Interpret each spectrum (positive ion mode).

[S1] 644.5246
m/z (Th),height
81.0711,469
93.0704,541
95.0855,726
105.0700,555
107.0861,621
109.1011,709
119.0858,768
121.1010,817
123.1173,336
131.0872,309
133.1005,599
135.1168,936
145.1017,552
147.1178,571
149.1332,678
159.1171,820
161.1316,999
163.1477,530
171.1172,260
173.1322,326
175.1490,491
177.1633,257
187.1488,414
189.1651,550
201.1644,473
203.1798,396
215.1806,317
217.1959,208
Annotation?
C40H70NO5+; most likely C40H66O5 as [M+NH4]+. No structure assigned. RT 14.3 min.
Annotated peaks: 217.1959 C16H25+; 201.1644 C15H21+; 187.1488 C14H19+; 177.1633 C13H21+; 173.1322 C13H17+; 171.1172 C13H15+; 145.1017 C11H13+; 119.0858 C9H11+; 109.1011 C8H13+; 107.0861 C8H11+; 105.0700 C8H9+; 95.0855 C7H11+; 93.0704 C7H9+

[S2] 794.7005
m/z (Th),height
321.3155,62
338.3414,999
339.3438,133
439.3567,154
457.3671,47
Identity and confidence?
Unknown. RT 14.2 min.

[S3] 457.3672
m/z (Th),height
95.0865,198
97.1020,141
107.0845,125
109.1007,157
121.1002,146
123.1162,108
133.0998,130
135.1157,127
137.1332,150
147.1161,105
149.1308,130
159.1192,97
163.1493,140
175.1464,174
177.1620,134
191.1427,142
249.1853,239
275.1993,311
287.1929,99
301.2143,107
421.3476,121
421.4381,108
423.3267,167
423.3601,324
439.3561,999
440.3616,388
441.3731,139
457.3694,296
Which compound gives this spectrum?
Ion formula C30H49O3+; adduct and structure open. RT 14.3 min.
Annotated peaks: 457.3694 precursor; 439.3561 C30H47O2+ loss of H2O; 423.3267 C29H43O2+ loss of CH6O; 421.3476 C30H45O+ loss of 2 H2O; 275.1993 C18H27O2+ loss of C12H22O; 249.1853 C16H25O2+; 191.1427 C13H19O+; 137.1332 C10H17+; 109.1007 C8H13+; 107.0845 C8H11+; 97.1020 C7H13+; 95.0865 C7H11+

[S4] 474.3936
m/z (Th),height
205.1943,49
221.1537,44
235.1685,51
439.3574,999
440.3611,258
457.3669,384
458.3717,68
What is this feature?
Ion formula C30H52NO3+; adduct and structure open. RT 14.1 min.
Annotated peaks: 457.3669 C30H49O3+ loss of NH3; 439.3574 C30H47O2+ loss of H2O + NH3; 235.1685 C15H23O2+; 221.1537 C14H21O2+; 205.1943 C15H25+

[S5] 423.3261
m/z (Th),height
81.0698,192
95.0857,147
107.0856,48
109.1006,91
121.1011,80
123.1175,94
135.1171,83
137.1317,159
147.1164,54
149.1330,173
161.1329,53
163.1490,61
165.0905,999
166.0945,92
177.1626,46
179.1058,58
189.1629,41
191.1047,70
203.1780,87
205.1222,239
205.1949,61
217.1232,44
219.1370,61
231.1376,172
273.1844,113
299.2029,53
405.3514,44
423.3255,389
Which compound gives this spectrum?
Ion formula C29H43O2+; adduct and structure open. Class: Prenol lipids. RT 14.2 min.
Possible structures (probability): Vatiquinone, CC(C)=CCCC(C)=CCCC(C)=CCCC(C)(O)CCC1=C(C)C(=O)C(C)=C(C)C1=O as [M+H-H2O]+: 30%; CC(C)=CCCC(C)=CC=CC(C)=CCCC1(C)CCc2c(C)c(O)c(C)c(C)c2O1 as [M+H]+: 10%; something else: 60%
Annotated peaks: 423.3255 precursor; 273.1844 C18H25O2+ loss of C11H18; 231.1376 C15H19O2+ loss of C14H24; 219.1370 C14H19O2+; 217.1232 C14H17O2+; 205.1949 C15H25+; 205.1222 C13H17O2+; 189.1629 C14H21+; 179.1058 C11H15O2+; 165.0905 C10H13O2+; 137.1317 C10H17+; 109.1006 C8H13+; 107.0856 C8H11+; 95.0857 C7H11+; 81.0698 C6H9+

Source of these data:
Source given for the study: eudicotyledons
Acquired on: Maxis II q-TOF
Preparation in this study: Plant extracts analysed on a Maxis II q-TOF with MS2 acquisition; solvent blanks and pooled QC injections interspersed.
Data set: Various plant parts
